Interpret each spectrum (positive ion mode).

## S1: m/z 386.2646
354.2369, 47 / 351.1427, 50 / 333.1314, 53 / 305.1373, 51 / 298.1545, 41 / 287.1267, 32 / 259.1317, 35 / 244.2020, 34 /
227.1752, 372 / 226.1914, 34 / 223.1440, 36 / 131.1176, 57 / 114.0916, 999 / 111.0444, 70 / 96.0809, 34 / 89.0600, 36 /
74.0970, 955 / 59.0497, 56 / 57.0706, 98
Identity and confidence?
Ion C19H36N3O5+, likely [M+H]+ of C19H35N3O5; structure open. Confidence 0.91. tR 236 s.
Peaks:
227.1752: C12H23N2O2+
131.1176: C6H15N2O+
114.0916: C6H12NO+
111.0444: C6H7O2+
74.0970: C4H12N+
59.0497: C3H7O+
57.0706: C4H9+

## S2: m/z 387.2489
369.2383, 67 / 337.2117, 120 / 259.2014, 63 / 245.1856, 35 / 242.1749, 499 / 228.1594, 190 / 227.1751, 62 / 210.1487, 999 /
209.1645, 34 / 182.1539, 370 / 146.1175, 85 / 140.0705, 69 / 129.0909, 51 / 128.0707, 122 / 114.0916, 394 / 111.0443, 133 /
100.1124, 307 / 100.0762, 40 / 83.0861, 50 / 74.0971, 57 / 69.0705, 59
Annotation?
Ion C19H35N2O6+, likely [M+H]+ of C19H34N2O6; structure open. Confidence 0.98. tR 285 s.
Peaks:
259.2014: C13H27N2O3+
242.1749: C13H24NO3+
228.1594: C12H22NO3+
227.1751: C12H23N2O2+
210.1487: C12H20NO2+
182.1539: C11H20NO+
146.1175: C7H16NO2+
140.0705: C7H10NO2+
129.0909: C7H13O2+
128.0707: C6H10NO2+
114.0916: C6H12NO+
111.0443: C6H7O2+
100.1124: C6H14N+
100.0762: C5H10NO+
83.0861: C6H11+
74.0971: C4H12N+
69.0705: C5H9+

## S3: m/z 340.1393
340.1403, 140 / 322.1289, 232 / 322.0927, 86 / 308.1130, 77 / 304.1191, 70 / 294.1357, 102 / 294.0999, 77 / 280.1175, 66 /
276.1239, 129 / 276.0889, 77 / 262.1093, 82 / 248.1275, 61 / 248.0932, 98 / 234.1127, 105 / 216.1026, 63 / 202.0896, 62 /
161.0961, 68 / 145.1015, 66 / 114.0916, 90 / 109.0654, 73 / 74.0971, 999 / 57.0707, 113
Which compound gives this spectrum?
Ion C16H22NO7+, likely [M+H]+ of C16H21NO7; structure open. Confidence 0.74. tR 179 s.
Peaks:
340.1403: precursor
322.1289: C16H20NO6+ (H2O lost)
308.1130: C15H18NO6+ (CH4O lost)
304.1191: C16H18NO5+ (2 H2O lost)
276.1239: C15H18NO4+ (CH2O2 + H2O lost)
248.0932: C13H14NO4+ (C3H8O3 lost)
234.1127: C13H16NO3+
216.1026: C13H14NO2+
161.0961: C11H13O+
145.1015: C11H13+
114.0916: C6H12NO+
109.0654: C7H9O+
74.0971: C4H12N+
57.0707: C4H9+

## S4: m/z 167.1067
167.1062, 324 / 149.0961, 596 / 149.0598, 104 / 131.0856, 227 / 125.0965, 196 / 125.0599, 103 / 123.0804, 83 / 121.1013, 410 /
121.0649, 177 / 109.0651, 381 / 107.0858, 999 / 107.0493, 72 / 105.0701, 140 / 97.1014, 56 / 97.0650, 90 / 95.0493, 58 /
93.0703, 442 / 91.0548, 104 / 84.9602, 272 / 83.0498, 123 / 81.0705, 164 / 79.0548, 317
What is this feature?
The ion is C10H15O2+. Confidence 1.00. tR 245 s.
Peaks:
167.1062: precursor
149.0961: C10H13O+ (H2O lost)
131.0856: C10H11+ (2 H2O lost)
125.0965: C8H13O+ (C2H2O lost)
125.0599: C7H9O2+ (C3H6 lost)
123.0804: C8H11O+ (C2H4O lost)
121.1013: C9H13+ (CH2O2 lost)
121.0649: C8H9O+ (C2H6O lost)
109.0651: C7H9O+ (C3H6O lost)
107.0858: C8H11+ (C2H4O2 lost)
107.0493: C7H7O+ (C3H8O lost)
105.0701: C8H9+ (C2H6O2 lost)
97.1014: C7H13+ (C3H2O2 lost)
97.0650: C6H9O+ (C4H6O lost)
95.0493: C6H7O+ (C4H8O lost)
93.0703: C7H9+ (C3H6O2 lost)
91.0548: C7H7+ (C3H8O2 lost)
83.0498: C5H7O+ (C5H8O lost)
81.0705: C6H9+ (C4H6O2 lost)
79.0548: C6H7+ (C4H8O2 lost)

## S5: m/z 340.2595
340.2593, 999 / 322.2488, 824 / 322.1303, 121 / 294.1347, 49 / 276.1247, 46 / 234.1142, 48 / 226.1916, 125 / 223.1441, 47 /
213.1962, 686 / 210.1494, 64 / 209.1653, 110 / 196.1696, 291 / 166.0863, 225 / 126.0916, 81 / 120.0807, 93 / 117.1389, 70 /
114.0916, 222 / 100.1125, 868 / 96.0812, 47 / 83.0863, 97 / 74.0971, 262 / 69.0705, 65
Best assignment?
The ion is C18H34N3O3+. Confidence 0.97. tR 200 s.
Peaks:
340.2593: precursor
322.2488: C18H32N3O2+ (H2O lost)
226.1916: C12H24N3O+
223.1441: C12H19N2O2+
213.1962: C12H25N2O+
210.1494: C12H20NO2+
209.1653: C12H21N2O+
196.1696: C12H22NO+
166.0863: C9H12NO2+
126.0916: C7H12NO+
120.0807: C8H10N+
117.1389: C6H17N2+
114.0916: C6H12NO+
100.1125: C6H14N+
96.0812: C6H10N+
83.0863: C6H11+
74.0971: C4H12N+
69.0705: C5H9+

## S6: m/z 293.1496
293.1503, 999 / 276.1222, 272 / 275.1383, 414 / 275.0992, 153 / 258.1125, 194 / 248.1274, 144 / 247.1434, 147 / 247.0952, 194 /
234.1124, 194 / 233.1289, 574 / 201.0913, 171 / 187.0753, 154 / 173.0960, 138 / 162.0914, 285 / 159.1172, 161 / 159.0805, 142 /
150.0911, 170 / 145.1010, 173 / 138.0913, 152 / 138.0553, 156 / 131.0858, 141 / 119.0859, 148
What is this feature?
The ion is C15H21N2O4+. Confidence 0.98. tR 165 s.
Chance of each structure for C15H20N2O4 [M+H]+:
Bripiodionen, CC(C)C1OC(=C2C(=O)C(CC(N)=O)N=C2O)C=CC1C: 0.11
Epiderstatin, CC1CC(C)C(O)=NC1=CC(=O)CC1CC(=O)N=C(O)C1: 0.11
other: 0.78
Peaks:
293.1503: precursor
258.1125: C15H16NO3+ (H2O + NH3 lost)
234.1124: C13H16NO3+ (C2H5NO lost)
233.1289: C13H17N2O2+ (C2H4O2 lost)
201.0913: C13H13O2+ (C2H8N2O2 lost)
187.0753: C12H11O2+
173.0960: C12H13O+
162.0914: C10H12NO+
159.1172: C12H15+
159.0805: C11H11O+
150.0911: C9H12NO+
145.1010: C11H13+
138.0913: C8H12NO+
138.0553: C7H8NO2+
131.0858: C10H11+
119.0859: C9H11+

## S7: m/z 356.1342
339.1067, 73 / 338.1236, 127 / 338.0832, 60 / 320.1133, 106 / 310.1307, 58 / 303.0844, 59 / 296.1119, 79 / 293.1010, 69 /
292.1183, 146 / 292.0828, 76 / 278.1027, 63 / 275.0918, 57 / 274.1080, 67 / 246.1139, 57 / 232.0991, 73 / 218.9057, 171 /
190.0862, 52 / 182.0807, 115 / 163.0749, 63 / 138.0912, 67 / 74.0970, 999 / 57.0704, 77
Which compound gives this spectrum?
The ion is C16H22NO8+. Confidence 0.98. tR 154 s.
Peaks:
338.1236: C16H20NO7+ (H2O lost)
320.1133: C16H18NO6+ (2 H2O lost)
292.1183: C15H18NO5+ (CH2O2 + H2O lost)
292.0828: C14H14NO6+ (C2H8O2 lost)
278.1027: C14H16NO5+ (C2H6O3 lost)
275.0918: C15H15O5+ (CH7NO3 lost)
274.1080: C15H16NO4+ (CH6O4 lost)
246.1139: C14H16NO3+
190.0862: C11H12NO2+
182.0807: C9H12NO3+
163.0749: C10H11O2+
138.0912: C8H12NO+
74.0970: C4H12N+
57.0704: C4H9+

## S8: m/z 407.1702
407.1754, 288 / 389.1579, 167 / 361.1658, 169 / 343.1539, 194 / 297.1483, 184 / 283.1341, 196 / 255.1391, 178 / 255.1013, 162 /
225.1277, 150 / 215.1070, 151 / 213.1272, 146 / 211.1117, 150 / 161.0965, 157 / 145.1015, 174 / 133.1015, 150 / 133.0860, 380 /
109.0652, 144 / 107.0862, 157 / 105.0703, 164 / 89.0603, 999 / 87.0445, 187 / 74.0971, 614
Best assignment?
Ion C21H27O8+, likely [M+H]+ of C21H26O8; structure open. Confidence 0.90. tR 319 s.
Peaks:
407.1754: precursor
361.1658: C20H25O6+ (CH2O2 lost)
283.1341: C18H19O3+
255.1391: C17H19O2+
255.1013: C16H15O3+
225.1277: C16H17O+
215.1070: C14H15O2+
213.1272: C15H17O+
211.1117: C15H15O+
161.0965: C11H13O+
145.1015: C11H13+
133.1015: C10H13+
133.0860: C6H13O3+
109.0652: C7H9O+
107.0862: C8H11+
105.0703: C8H9+
89.0603: C4H9O2+
87.0445: C4H7O2+

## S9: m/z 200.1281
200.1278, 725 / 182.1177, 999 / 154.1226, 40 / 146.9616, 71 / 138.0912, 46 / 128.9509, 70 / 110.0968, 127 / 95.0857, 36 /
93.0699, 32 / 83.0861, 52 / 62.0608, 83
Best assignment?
The ion is C10H18NO3+. May be an in-source fragment. Confidence 0.96. tR 224 s.
Peaks:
200.1278: precursor
182.1177: C10H16NO2+ (H2O lost)
154.1226: C9H16NO+ (CH2O2 lost)
138.0912: C8H12NO+ (C2H6O2 lost)
110.0968: C7H12N+ (C3H6O3 lost)
83.0861: C6H11+
62.0608: C2H8NO+

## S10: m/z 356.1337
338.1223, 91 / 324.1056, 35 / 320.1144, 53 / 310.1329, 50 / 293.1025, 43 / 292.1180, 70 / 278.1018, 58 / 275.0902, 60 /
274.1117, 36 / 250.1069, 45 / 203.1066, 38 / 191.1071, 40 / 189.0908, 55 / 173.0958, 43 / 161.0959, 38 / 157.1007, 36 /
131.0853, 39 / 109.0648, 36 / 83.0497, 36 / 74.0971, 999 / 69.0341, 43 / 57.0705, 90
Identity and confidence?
The ion is C16H22NO8+. Confidence 0.98. tR 195 s.
Peaks:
320.1144: C16H18NO6+ (2 H2O lost)
293.1025: C15H17O6+ (CH5NO2 lost)
292.1180: C15H18NO5+ (CH2O2 + H2O lost)
189.0908: C12H13O2+
173.0958: C12H13O+
74.0971: C4H12N+
69.0341: C4H5O+
57.0705: C4H9+

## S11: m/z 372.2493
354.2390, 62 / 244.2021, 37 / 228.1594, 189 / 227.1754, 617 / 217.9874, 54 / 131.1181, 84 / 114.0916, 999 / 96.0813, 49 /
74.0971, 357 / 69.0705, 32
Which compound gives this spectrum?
Ion C18H34N3O5+, likely [M+H]+ of C18H33N3O5; structure open. Confidence 0.85. tR 187 s.
Peaks:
354.2390: C18H32N3O4+ (H2O lost)
228.1594: C12H22NO3+
227.1754: C12H23N2O2+
131.1181: C6H15N2O+
114.0916: C6H12NO+
96.0813: C6H10N+
74.0971: C4H12N+

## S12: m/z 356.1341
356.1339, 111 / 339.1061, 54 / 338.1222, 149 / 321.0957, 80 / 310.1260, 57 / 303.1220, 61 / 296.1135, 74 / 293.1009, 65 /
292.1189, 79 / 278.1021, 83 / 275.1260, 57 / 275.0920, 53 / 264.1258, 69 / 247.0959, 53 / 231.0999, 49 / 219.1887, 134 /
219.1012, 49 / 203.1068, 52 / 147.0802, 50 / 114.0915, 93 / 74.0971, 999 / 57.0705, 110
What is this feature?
The ion is C16H22NO8+. Confidence 0.98. tR 189 s.
Peaks:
356.1339: precursor
296.1135: C14H18NO6+ (C2H4O2 lost)
292.1189: C15H18NO5+ (CH2O2 + H2O lost)
278.1021: C14H16NO5+ (C2H6O3 lost)
275.0920: C15H15O5+ (CH7NO3 lost)
203.1068: C13H15O2+
147.0802: C10H11O+
114.0915: C6H12NO+
74.0971: C4H12N+
57.0705: C4H9+

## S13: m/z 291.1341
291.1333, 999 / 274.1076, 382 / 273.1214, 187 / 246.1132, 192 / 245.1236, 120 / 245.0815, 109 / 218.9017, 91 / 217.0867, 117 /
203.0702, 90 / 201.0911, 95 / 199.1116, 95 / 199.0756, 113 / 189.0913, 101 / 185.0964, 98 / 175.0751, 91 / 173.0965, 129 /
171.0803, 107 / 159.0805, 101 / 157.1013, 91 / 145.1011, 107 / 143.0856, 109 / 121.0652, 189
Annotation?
Best ion formula, uncertain: C15H19N2O4+. Confidence 0.82. tR 160 s.
Peaks:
291.1333: precursor
274.1076: C15H16NO4+ (NH3 lost)
246.1132: C14H16NO3+ (CH3NO lost)
245.0815: C14H13O4+ (CH6N2 lost)
217.0867: C13H13O3+ (C2H6N2O lost)
203.0702: C12H11O3+ (C3H8N2O lost)
201.0911: C13H13O2+ (C2H6N2O2 lost)
199.1116: C14H15O+ (CH4N2O3 lost)
199.0756: C13H11O2+ (C2H8N2O2 lost)
189.0913: C12H13O2+
185.0964: C13H13O+
175.0751: C11H11O2+
173.0965: C12H13O+
171.0803: C12H11O+
159.0805: C11H11O+
157.1013: C12H13+
145.1011: C11H13+
143.0856: C11H11+
121.0652: C8H9O+

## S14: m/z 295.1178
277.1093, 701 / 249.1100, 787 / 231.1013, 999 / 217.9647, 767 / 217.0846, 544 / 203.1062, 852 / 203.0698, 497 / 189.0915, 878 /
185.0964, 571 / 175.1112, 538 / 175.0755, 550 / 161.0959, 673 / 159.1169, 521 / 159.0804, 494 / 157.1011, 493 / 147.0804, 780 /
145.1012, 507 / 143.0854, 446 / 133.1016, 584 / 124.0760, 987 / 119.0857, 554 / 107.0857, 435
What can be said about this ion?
Ion C15H19O6+, likely [M+H]+ of C15H18O6; structure open. Confidence 0.97. tR 205 s.
Peaks:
231.1013: C14H15O3+ (CH2O2 + H2O lost)
189.0915: C12H13O2+
185.0964: C13H13O+
175.0755: C11H11O2+
161.0959: C11H13O+
159.1169: C12H15+
159.0804: C11H11O+
157.1011: C12H13+
147.0804: C10H11O+
145.1012: C11H13+
143.0854: C11H11+
133.1016: C10H13+
119.0857: C9H11+
107.0857: C8H11+

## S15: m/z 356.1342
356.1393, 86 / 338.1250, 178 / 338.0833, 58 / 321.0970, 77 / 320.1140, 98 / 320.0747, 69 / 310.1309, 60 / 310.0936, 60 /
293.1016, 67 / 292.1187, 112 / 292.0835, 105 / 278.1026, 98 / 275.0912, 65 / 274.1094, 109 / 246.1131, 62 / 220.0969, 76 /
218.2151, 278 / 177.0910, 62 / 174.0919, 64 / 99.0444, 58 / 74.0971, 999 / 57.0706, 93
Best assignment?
The ion is C16H22NO8+. Confidence 0.94. tR 148 s.
Peaks:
338.1250: C16H20NO7+ (H2O lost)
321.0970: C16H17O7+ (H2O + NH3 lost)
320.1140: C16H18NO6+ (2 H2O lost)
310.0936: C14H16NO7+ (C2H6O lost)
292.1187: C15H18NO5+ (CH2O2 + H2O lost)
278.1026: C14H16NO5+ (C2H6O3 lost)
275.0912: C15H15O5+ (CH7NO3 lost)
246.1131: C14H16NO3+
220.0969: C12H14NO3+
177.0910: C11H13O2+
174.0919: C11H12NO+
99.0444: C5H7O2+
74.0971: C4H12N+
57.0706: C4H9+

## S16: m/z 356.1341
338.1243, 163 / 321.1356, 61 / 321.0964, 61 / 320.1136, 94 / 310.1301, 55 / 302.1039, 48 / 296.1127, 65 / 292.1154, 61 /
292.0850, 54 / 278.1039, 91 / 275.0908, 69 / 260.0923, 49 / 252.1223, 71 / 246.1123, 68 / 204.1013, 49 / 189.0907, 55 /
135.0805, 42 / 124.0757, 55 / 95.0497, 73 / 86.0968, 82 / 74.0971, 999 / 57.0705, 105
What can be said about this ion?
The ion is C16H22NO8+. Confidence 0.98. tR 160 s.
Peaks:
338.1243: C16H20NO7+ (H2O lost)
320.1136: C16H18NO6+ (2 H2O lost)
310.1301: C15H20NO6+ (CH2O2 lost)
302.1039: C16H16NO5+ (3 H2O lost)
296.1127: C14H18NO6+ (C2H4O2 lost)
278.1039: C14H16NO5+ (C2H6O3 lost)
260.0923: C14H14NO4+ (C2H8O4 lost)
246.1123: C14H16NO3+
189.0907: C12H13O2+
135.0805: C9H11O+
124.0757: C7H10NO+
95.0497: C6H7O+
86.0968: C5H12N+
74.0971: C4H12N+
57.0705: C4H9+

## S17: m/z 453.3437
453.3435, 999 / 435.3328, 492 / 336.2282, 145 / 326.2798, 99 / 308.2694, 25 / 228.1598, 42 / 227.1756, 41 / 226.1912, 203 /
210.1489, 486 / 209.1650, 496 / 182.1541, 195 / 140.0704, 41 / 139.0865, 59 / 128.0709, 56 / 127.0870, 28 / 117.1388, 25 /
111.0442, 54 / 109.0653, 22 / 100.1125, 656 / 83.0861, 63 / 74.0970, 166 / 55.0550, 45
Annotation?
The ion is C24H45N4O4+. Confidence 1.00. tR 246 s.
Peaks:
453.3435: precursor
336.2282: C18H30N3O3+
228.1598: C12H22NO3+
227.1756: C12H23N2O2+
226.1912: C12H24N3O+
210.1489: C12H20NO2+
209.1650: C12H21N2O+
182.1541: C11H20NO+
140.0704: C7H10NO2+
139.0865: C7H11N2O+
128.0709: C6H10NO2+
127.0870: C6H11N2O+
111.0442: C6H7O2+
100.1125: C6H14N+
83.0861: C6H11+
74.0970: C4H12N+
55.0550: C4H7+

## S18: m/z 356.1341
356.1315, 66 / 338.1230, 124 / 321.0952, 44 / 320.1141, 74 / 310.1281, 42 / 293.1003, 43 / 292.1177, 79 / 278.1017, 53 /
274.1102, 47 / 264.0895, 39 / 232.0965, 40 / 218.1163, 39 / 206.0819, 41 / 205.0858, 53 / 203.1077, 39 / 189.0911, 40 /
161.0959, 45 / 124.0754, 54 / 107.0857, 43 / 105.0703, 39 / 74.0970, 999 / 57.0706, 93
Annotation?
The ion is C16H22NO8+. Confidence 0.98. tR 174 s.
Peaks:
356.1315: precursor
320.1141: C16H18NO6+ (2 H2O lost)
206.0819: C11H12NO3+
205.0858: C12H13O3+
189.0911: C12H13O2+
161.0959: C11H13O+
124.0754: C7H10NO+
107.0857: C8H11+
74.0970: C4H12N+
57.0706: C4H9+

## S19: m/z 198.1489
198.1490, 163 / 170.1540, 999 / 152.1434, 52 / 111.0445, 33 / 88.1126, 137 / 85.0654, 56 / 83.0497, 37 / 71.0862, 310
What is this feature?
The ion is C11H20NO2+. Confidence 1.00. tR 295 s.
Peaks:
198.1490: precursor
170.1540: C10H20NO+ (CO lost)
152.1434: C10H18N+ (CH2O2 lost)
88.1126: C5H14N+
85.0654: C5H9O+
71.0862: C5H11+

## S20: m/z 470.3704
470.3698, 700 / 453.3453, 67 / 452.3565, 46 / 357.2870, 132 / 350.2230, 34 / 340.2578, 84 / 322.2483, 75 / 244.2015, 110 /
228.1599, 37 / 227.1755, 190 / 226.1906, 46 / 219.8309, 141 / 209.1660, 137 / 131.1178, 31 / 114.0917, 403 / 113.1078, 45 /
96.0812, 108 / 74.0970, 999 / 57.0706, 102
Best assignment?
Ion C24H48N5O4+, likely [M+H]+ of C24H47N5O4; structure open. Confidence 0.83. tR 147 s.
Chance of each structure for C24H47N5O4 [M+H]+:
NCCCCCC(=O)NCCCCCC(=O)NCCCCCC(=O)NCCCCCC(N)=O (in silico): 0.15
other: 0.85
Peaks:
470.3698: precursor
453.3453: C24H45N4O4+ (NH3 lost)
357.2870: C18H37N4O3+
227.1755: C12H23N2O2+
209.1660: C12H21N2O+
114.0917: C6H12NO+
113.1078: C6H13N2+
96.0812: C6H10N+
74.0970: C4H12N+
57.0706: C4H9+

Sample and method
Source given for the study: environmental samples
Acquired on: Q Exactive
Method: LC-MS/MS positive mode, Q Exactive
Material: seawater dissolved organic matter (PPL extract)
Depth: 125m
Time: start (T0)
Setting: shipboard incubation experiment
Dataset: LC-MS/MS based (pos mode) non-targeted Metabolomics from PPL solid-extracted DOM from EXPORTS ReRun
Tags: dom, EXPORTS, Marine Metabolomics
Repository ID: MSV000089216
